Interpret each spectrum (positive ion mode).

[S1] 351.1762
82.0659:9[C5H8N+] 97.0766:12[C5H9N2+] 98.0604:17[C5H8NO+] 110.0605:13[C6H8NO+] 115.0870:9[C5H11N2O+] 122.0603:9[C7H8NO+] 125.0604:8[C7H9O2+] 134.0606:8[C8H8NO+] 138.0553:8[C7H8NO2+] 152.0710:13[C8H10NO2+] 166.0869:14[C9H12NO2+] 167.0703:25[C9H11O3+] 192.0661:10[C10H10NO3+] 206.0815:19[C11H12NO3+] 224.0915:23 242.1032:10[C11H16NO5+] 248.0930:10[C13H14NO4+] 274.1299:11[C12H20NO6+ (C2H7NO2 lost)] 283.1285:14 284.1135:18[C13H18NO6+ (CH9NO2 lost)] 301.1402:27[C13H21N2O6+ (CH6O2 lost)] 302.1237:71[C13H20NO7+ (CH7NO lost)] 305.1135:9 315.1562:16[C14H23N2O6+ (2 H2O lost)] 319.1505:100[C13H23N2O7+ (CH4O lost)] 333.1036:15 333.1692:33 334.1460:9
Assignment: Likely formula C14H26N2O8 ([M+H]+, ion C14H27N2O8+). Likely class: Organooxygen compounds. RT 0.9 min.

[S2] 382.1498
213.0916:27[C14H13O2+] 215.1070:25[C14H15O2+] 229.1223:23[C15H17O2+] 241.1231:26[C16H17O2+] 259.0963:25 273.1132:32[C16H17O4+] 283.1334:34 286.1094:24[C16H16NO4+ (C2H8O4 lost)] 287.1290:26[C17H19O4+ (CH5NO4 lost)] 301.1072:52[C17H17O5+ (CH7NO3 lost)] 301.1438:59 304.1193:38[C16H18NO5+ (C2H6O3 lost)] 319.1183:51[C17H19O6+ (CH5NO2 lost)] 319.1553:31 322.1283:32 329.1024:33[C18H17O6+ (2 H2O + NH3 lost)] 329.1391:59 332.1143:32[C17H18NO6+ (CH6O2 lost)] 336.1463:28[C17H22NO6+ (CH2O2 lost)] 346.1298:25[C18H20NO6+ (2 H2O lost)] 347.1129:95[C18H19O7+ (H2O + NH3 lost)] 347.1504:100 350.1265:53 364.1409:77[C18H22NO7+ (H2O lost)] 364.1781:33 365.1251:100[C18H21O8+ (NH3 lost)] 365.1632:91 382.1509:99[precursor]
Assignment: Composition C18H24NO8+; not identified further. RT 4.2 min.

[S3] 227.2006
81.0706:26[C6H9+] 83.0862:29[C6H11+] 85.0654:19[C5H9O+] 93.0704:16[C7H9+] 95.0861:100[C7H11+] 97.1016:12[C7H13+] 99.0811:9[C6H11O+] 100.1124:13 107.0860:42[C8H11+] 109.1016:100[C8H13+] 111.1172:8[C8H15+] 113.0966:6[C7H13O+] 121.1015:65[C9H13+] 123.1172:42[C9H15+] 125.0968:6[C8H13O+] 127.1120:11[C8H15O+] 135.1170:53 139.1123:6[C9H15O+ (C5H12O lost)] 149.1327:58[C11H17+ (C3H10O2 lost)] 151.1483:85[C11H19+ (C3H8O2 lost)] 153.1277:6[C10H17O+ (C4H10O lost)] 165.1643:5[C12H21+ (C2H6O2 lost)] 167.0709:5 185.0970:5 186.1855:12 191.1795:81[C14H23+ (2 H2O lost)] 199.1122:6 227.2017:11[precursor]
Assignment: Composition C14H27O2+; not identified further. RT 9.7 min.

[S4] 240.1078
85.0291:27[C4H5O2+] 87.0447:5[C4H7O2+] 95.0133:5[C5H3O2+] 95.0497:3 97.0290:4[C5H5O2+] 99.0082:4 99.0446:8[C5H7O2+] 101.0237:5[C4H5O3+] 103.0395:8[C4H7O3+] 111.0444:7[C6H7O2+] 113.0237:19[C5H5O3+] 113.0602:3 117.0550:3 119.0342:14[C4H7O4+] 123.0080:4 127.0394:11[C6H7O3+] 131.0342:8[C5H7O4+] 141.0183:10[C6H5O4+ (C2H13NO3 lost)] 143.0344:3 145.0499:4 155.0340:100[C7H7O4+ (CH11NO3 lost)] 159.0288:4[C6H7O5+ (C2H11NO2 lost)] 159.0649:4 173.0446:34[C7H9O5+ (CH9NO2 lost)] 173.0803:3 191.0552:25[C7H11O6+ (CH7NO lost)]
Assignment: Likely formula C8H14O7 ([M+NH4]+, ion C8H18NO7+). RT 0.9 min.

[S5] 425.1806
173.0963:48[C12H13O+] 189.0908:42[C12H13O2+] 199.1120:57[C14H15O+] 211.1125:42[C15H15O+] 213.0920:51[C14H13O2+] 215.1072:47[C14H15O2+] 227.1071:71[C15H15O2+] 231.1018:48[C14H15O3+] 241.0865:51 241.1224:67[C16H17O2+] 245.1174:52[C15H17O3+] 255.1020:73 259.0969:51[C15H15O4+] 259.1330:48[C16H19O3+] 269.1174:83 273.1126:65[C16H17O4+] 287.1282:100[C17H19O4+] 301.1432:58 305.1386:46[C17H21O5+] 315.1230:87[C18H19O5+] 329.1383:68 333.1337:60[C18H21O6+ (C3H8O3 lost)] 347.1497:73[C19H23O6+ (C2H6O3 lost)] 365.1599:45[C19H25O7+ (C2H4O2 lost)] 375.1441:54[C20H23O7+ (CH6O2 lost)] 390.1581:51 407.1678:43 408.1701:67
Assignment: Composition C21H29O9+; not identified further. RT 7.0 min.

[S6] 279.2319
81.0704:32[C6H9+] 93.0706:21[C7H9+] 95.0860:37[C7H11+] 107.0861:31[C8H11+] 109.1017:58[C8H13+] 111.0810:22[C7H11O+] 121.1017:46[C9H13+] 135.1170:39[C10H15+] 137.0962:48[C9H13O+] 145.1020:21[C11H13+] 147.1171:24[C11H15+] 149.0233:44 149.0961:26[C10H13O+] 149.1326:23[C11H17+] 151.1120:26[C10H15O+] 159.0813:21 159.1172:44 187.1125:28 187.1487:22 191.1065:22 205.1596:26[C14H21O+ (C4H10O lost)] 219.0567:51 219.1370:44 219.1748:33[C15H23O+ (C3H8O lost)] 247.1334:27 247.1700:38 261.1856:27 279.2324:100[precursor]
Assignment: Composition C18H31O2+; not identified further. RT 10.2 min.

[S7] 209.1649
82.0657:15[C5H8N+] 83.0862:14[C6H11+] 84.0815:4[C5H10N+] 93.0702:5[C7H9+] 100.1126:77[C6H14N+] 107.0858:4[C8H11+] 110.0605:11[C6H8NO+ (C6H13N lost)] 119.0856:3 121.0647:6[C8H9O+ (C4H12N2 lost)] 123.0806:3[C8H11O+ (C4H10N2 lost)] 124.0757:3 127.0868:11[C6H11N2O+ (C6H10 lost)] 128.0706:5 135.0805:4[C9H11O+ (C3H10N2 lost)] 138.0912:3[C8H12NO+ (C4H9N lost)] 139.0866:18[C7H11N2O+ (C5H10 lost)] 147.0803:3 149.0596:6 149.0706:3 150.0910:4[C9H12NO+ (C3H9N lost)] 163.0752:3 164.1073:24[C10H14NO+ (C2H7N lost)] 181.1337:5[C10H17N2O+ (C2H4 lost)] 191.0815:5 191.1176:7 192.1019:16 192.1381:4[C12H18NO+ (NH3 lost)] 209.1648:100[precursor]
Assignment: Composition C12H21N2O+; not identified further. RT 2.9 min.

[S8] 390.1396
114.0918:21 203.0711:17[C12H11O3+] 205.0864:23[C12H13O3+] 217.0865:22[C13H13O3+] 219.1025:17[C13H15O3+] 221.0815:21[C12H13O4+] 235.0973:20[C13H15O4+] 245.0807:23 247.0970:20[C14H15O4+] 249.0761:17[C13H13O5+] 263.0931:46[C14H15O5+] 273.0768:21[C15H13O5+] 273.1128:20 277.0709:20[C14H13O6+] 281.1024:23[C14H17O6+] 291.0872:50[C15H15O6+ (CH9NO4 lost)] 291.1235:24 309.0969:63 309.1327:18 319.0818:27[C16H15O7+ (H9NO3 lost)] 319.1187:32 327.1081:56[C15H19O8+ (CH5NO2 lost)] 337.0920:75[C16H17O8+ (2 H2O + NH3 lost)] 337.1289:34 355.1025:100[C16H19O9+ (H2O + NH3 lost)] 355.1392:26 372.1575:17 373.1067:28
Assignment: Composition C16H24NO10+; not identified further. RT 2.5 min.

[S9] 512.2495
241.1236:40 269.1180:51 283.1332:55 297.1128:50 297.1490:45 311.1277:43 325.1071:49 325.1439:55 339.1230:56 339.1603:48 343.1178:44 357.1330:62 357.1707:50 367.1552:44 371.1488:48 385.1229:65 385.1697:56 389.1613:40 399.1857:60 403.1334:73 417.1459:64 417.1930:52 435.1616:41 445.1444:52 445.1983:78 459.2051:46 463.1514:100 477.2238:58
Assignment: Unassigned. RT 7.5 min.

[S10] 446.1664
215.1072:23[C14H15O2+] 231.1023:26[C14H15O3+] 243.1032:23[C15H15O3+] 257.1177:23[C16H17O3+] 259.0954:28 273.1130:35[C16H17O4+] 287.0916:27[C16H15O5+] 301.1077:38[C17H17O5+] 303.1230:25[C17H19O5+] 305.1028:27[C16H17O6+] 319.0824:26[C16H15O7+] 319.1179:48[C17H19O6+] 329.1031:44[C18H17O6+] 337.0931:23[C16H17O8+] 337.1285:22[C17H21O7+] 347.1135:69[C18H19O7+ (CH9NO4 lost)] 351.1084:23[C17H19O8+ (C2H9NO3 lost)] 365.0861:41 365.1245:94[C18H21O8+ (CH7NO3 lost)] 375.1065:54 383.0973:24 383.1384:33 393.0793:32 393.1189:100[C19H21O9+ (2 H2O + NH3 lost)] 393.1581:22 411.0875:29 411.1329:89 429.1442:23
Assignment: Likely formula C19H24O11 ([M+NH4]+, ion C19H28NO11+). RT 2.8 min.

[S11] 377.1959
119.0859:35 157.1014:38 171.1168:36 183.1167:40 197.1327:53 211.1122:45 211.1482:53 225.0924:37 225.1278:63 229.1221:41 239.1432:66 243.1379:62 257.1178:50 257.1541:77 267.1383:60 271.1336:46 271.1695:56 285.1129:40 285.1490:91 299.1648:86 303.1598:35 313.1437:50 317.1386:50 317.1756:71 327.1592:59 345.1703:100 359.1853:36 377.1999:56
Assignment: No confident match or formula. RT 9.6 min.

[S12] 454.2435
243.1380:36[C16H19O2+] 253.1229:38 257.1175:37 257.1538:37[C17H21O2+] 267.1385:48 271.1330:36 285.1127:40 285.1487:60 299.1283:48 299.1648:58 313.1435:50 317.1387:40 317.1753:38[C19H25O4+] 327.1226:36 327.1595:76[C20H23O4+] 341.1750:37[C21H25O4+] 345.1329:50 345.1703:71[C20H25O5+] 355.1548:42[C21H23O5+ (C2H13NO3 lost)] 359.1857:78[C21H27O5+ (C2H9NO3 lost)] 373.1667:56[C21H25O6+ (C2H11NO2 lost)] 377.1543:41 377.2005:44 387.1827:75[C22H27O6+ (CH9NO2 lost)] 405.1515:57 405.1921:100[C22H29O7+ (CH7NO lost)] 419.2086:52[C23H31O7+ (H2O + NH3 lost)] 437.2274:39
Assignment: Likely formula C23H32O8 ([M+NH4]+, ion C23H36NO8+). RT 9.3 min.

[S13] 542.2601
101.0602:100[C5H9O2+] 107.0861:25[C8H11+] 109.0654:28[C7H9O+] 123.0808:25[C8H11O+] 133.1014:26[C10H13+] 135.0806:25[C9H11O+] 141.0544:30[C7H9O3+] 145.1015:26[C11H13+] 155.0711:26[C8H11O3+] 173.0965:25[C12H13O+] 181.0858:27[C10H13O3+] 313.1437:33 323.1283:30 323.1642:26 337.1436:31 341.1388:31 355.1541:40 359.1483:28 373.1635:31 383.1465:30 387.1803:26 401.1588:36 415.1692:33 433.1871:33[C23H29O8+] 443.1638:29 461.1774:29 475.1886:34 493.2101:65[C25H33O10+ (CH7NO lost)]
Assignment: Likely formula C26H36O11 ([M+NH4]+, ion C26H40NO11+). RT 9.4 min.

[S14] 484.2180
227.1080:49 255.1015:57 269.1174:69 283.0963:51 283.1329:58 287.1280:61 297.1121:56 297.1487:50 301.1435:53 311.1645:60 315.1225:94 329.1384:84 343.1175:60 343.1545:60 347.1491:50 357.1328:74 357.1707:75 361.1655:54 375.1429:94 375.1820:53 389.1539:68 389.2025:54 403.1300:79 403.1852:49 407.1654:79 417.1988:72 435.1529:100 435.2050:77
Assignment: Not annotated. RT 9.0 min.

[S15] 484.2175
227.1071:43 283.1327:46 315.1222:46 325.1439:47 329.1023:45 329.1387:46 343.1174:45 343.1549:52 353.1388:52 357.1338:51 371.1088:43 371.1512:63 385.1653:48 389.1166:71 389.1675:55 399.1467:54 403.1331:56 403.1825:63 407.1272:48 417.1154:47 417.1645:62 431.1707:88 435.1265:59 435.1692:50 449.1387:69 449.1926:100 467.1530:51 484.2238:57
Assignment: No annotation. RT 5.6 min.

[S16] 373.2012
95.0860:28[C7H11+] 119.0859:35[C9H11+] 137.0965:46[C9H13O+] 157.1015:31[C12H13+] 159.1167:33[C12H15+] 171.1169:31[C13H15+] 183.1173:29[C14H15+] 211.1121:28[C15H15O+] 225.1276:46[C16H17O+] 234.9754:89 235.1492:34[C18H19+] 239.1074:29[C16H15O2+] 239.1446:32[C17H19O+] 253.1229:46[C17H17O2+] 253.1588:65[C18H21O+] 267.1385:28[C18H19O2+] 271.1331:29[C17H19O3+] 281.1183:40 281.1543:84[C19H21O2+ (C3H8O3 lost)] 285.1859:26[C19H25O2+ (C3H4O3 lost)] 295.1701:47[C20H23O2+ (C2H6O3 lost)] 299.1648:35[C19H23O3+ (C3H6O2 lost)] 309.1496:32[C20H21O3+ (C2H8O2 lost)] 313.1442:50[C19H21O4+ (C3H8O lost)] 313.1804:87[C20H25O3+ (C2H4O2 lost)] 341.1382:30 341.1754:98[C21H25O4+ (CH4O lost)] 373.2010:100[precursor]
Assignment: Composition C22H29O5+; not identified further. RT 10.1 min.

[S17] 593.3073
75.0448:5[C3H7O2+] 79.0552:5[C6H7+] 81.0706:18[C6H9+] 83.0862:5[C6H11+] 85.0654:24[C5H9O+] 93.0551:6[C3H9O3+] 99.0810:58[C6H11O+] 106.0655:12[C7H8N+] 117.0913:11[C6H13O2+] 132.0446:97[C8H6NO+] 143.1067:12[C8H15O2+] 150.0553:20[C8H8NO2+] 157.1226:17[C9H17O2+] 175.1330:11[C9H19O3+] 178.0862:12[C10H12NO2+] 225.1025:26[C14H13N2O+] 233.1753:9[C12H25O4+] 251.1855:35[C12H27O5+] 269.0923:28[C15H13N2O3+] 283.1447:5[C17H19N2O2+] 309.1235:64[C18H17N2O3+] 327.1341:7 343.1282:13[C15H21NO8+•] 383.1613:6 401.1711:100[C21H25N2O6+] 459.2124:4 517.2535:4 575.2995:4[C30H43N2O9+ (H2O lost)]
Assignment: Ion formula probably C30H45N2O10+. RT 7.9 min.

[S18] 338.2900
85.1018:18[C6H13+] 89.0603:100 91.0547:4[C7H7+] 107.0708:5[C4H11O3+] 133.0861:44 151.0966:7[C6H15O4+] 177.1123:9 195.1228:42[C8H19O5+] 201.1269:3 215.1999:6 229.1224:4 247.1325:3 261.1487:11 289.1441:4 321.2636:46
Assignment: Likely formula C17H36O5 ([M+NH4]+, ion C17H40NO5+). Likely class: Organooxygen compounds. RT 10.0 min.
Ranked candidates for C17H36O5 [M+NH4]+: 2-[2-[2-(2-nonoxyethoxy)ethoxy]ethoxy]ethanol, CCCCCCCCCOCCOCCOCCOCCO, p=34%; 2-[2-[2-[2-(7-methyloctoxy)ethoxy]ethoxy]ethoxy]ethanol, CC(C)CCCCCCOCCOCCOCCOCCO, p=6%; something else, p=60%

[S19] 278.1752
83.0498:2[C5H7O+] 84.0450:2[C4H6NO+] 100.0763:1[C5H10NO+] 110.0605:4[C6H8NO+] 111.0444:3[C6H7O2+] 124.0760:1[C7H10NO+] 125.0600:10[C7H9O2+] 126.0550:3[C6H8NO2+] 126.0914:3[C7H12NO+] 128.0708:5[C6H10NO2+] 142.0865:3[C7H12NO2+] 152.0706:2[C8H10NO2+] 162.0913:1[C10H12NO+] 170.0815:1[C8H12NO3+] 184.0970:6[C9H14NO3+ (C7H10 lost)] 196.0965:2 214.1077:1 218.1181:1[C13H16NO2+ (C3H8O lost)] 228.0867:4 228.1219:2 232.0975:2 232.1338:1[C14H18NO2+ (C2H6O lost)] 233.1290:1 246.0956:1 246.1337:3 260.1298:3 261.1243:1 278.1756:100[precursor]
Assignment: Composition C16H24NO3+; not identified further. RT 2.3 min.

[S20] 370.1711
75.0448:12[C3H7O2+] 85.0291:11[C4H5O2+] 99.0082:9[C4H3O3+] 139.0392:19[C7H7O3+] 141.0548:7[C7H9O3+] 145.0497:41[C6H9O4+] 169.0497:100[C8H9O4+] 171.0655:14[C8H11O4+] 179.0341:24[C9H7O4+] 183.0654:8[C9H11O4+] 193.0500:7[C10H9O4+] 207.0292:8 211.0598:7 229.0686:9 239.0549:15 253.0705:25 271.0779:9 289.1066:10 289.1432:6 303.1079:20[C13H19O8+ (CH9NO2 lost)] 307.1184:11 317.1021:9 317.1389:9 335.1130:20 335.1497:11 352.1381:7 353.1248:20 353.1622:6
Assignment: Likely formula C14H24O10 ([M+NH4]+, ion C14H28NO10+). RT 3.7 min.

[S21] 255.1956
83.0862:12[C6H11+] 85.0653:8[C5H9O+] 95.0860:24[C7H11+] 107.0859:39[C8H11+] 109.1016:66[C8H13+] 111.0809:15[C7H11O+] 113.0602:14[C6H9O2+] 119.0857:8[C9H11+] 121.1015:43[C9H13+] 123.0805:10[C8H11O+] 123.1169:12[C9H15+] 125.0966:9[C8H13O+] 135.1169:26[C10H15+] 137.0962:21[C9H13O+] 151.1118:19[C10H15O+] 159.1169:8[C12H15+ (C3H12O3 lost)] 161.1325:24[C12H17+ (C3H10O3 lost)] 163.1482:10[C12H19+ (C3H8O3 lost)] 175.1485:15[C13H19+ (C2H8O3 lost)] 177.1275:17[C12H17O+ (C3H10O2 lost)] 177.1637:25[C13H21+ (C2H6O3 lost)] 179.1431:23[C12H19O+ (C3H8O2 lost)] 191.1796:70[C14H23+ (CH2O2 + H2O lost)] 195.1179:9 201.1634:12 214.2532:27 219.1744:46[C15H23O+ (2 H2O lost)] 237.1850:100[C15H25O2+ (H2O lost)]
Assignment: Composition C15H27O3+; not identified further. RT 9.3 min.

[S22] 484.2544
95.0859:33[C7H11+] 107.0858:38[C8H11+] 119.0860:34[C9H11+] 133.1014:37[C10H13+] 177.0912:35[C11H13O2+] 241.1228:41[C16H17O2+] 255.1380:46[C17H19O2+] 269.1532:35 283.1330:46 297.1490:66 301.1441:52 311.1278:36 315.1596:68 325.1437:51 329.1381:34 329.1756:45 343.1544:68 357.1700:79[C21H25O5+] 357.2072:33[C22H29O4+] 361.1653:41 375.1809:77[C21H27O6+] 385.1603:53 389.1937:42 403.1730:99 407.2097:38 417.1866:61 435.2018:100[C23H31O8+ (CH7NO lost)] 449.2130:33
Assignment: Likely formula C24H34O9 ([M+NH4]+, ion C24H38NO9+). RT 9.8 min.

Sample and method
Source given for the study: environmental samples
Instrument: Q Exactive
Study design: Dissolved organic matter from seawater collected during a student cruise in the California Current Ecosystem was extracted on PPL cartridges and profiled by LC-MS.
Material: seawater dissolved organic matter
Extract: solid-phase extraction, PPL cartridge
Setting: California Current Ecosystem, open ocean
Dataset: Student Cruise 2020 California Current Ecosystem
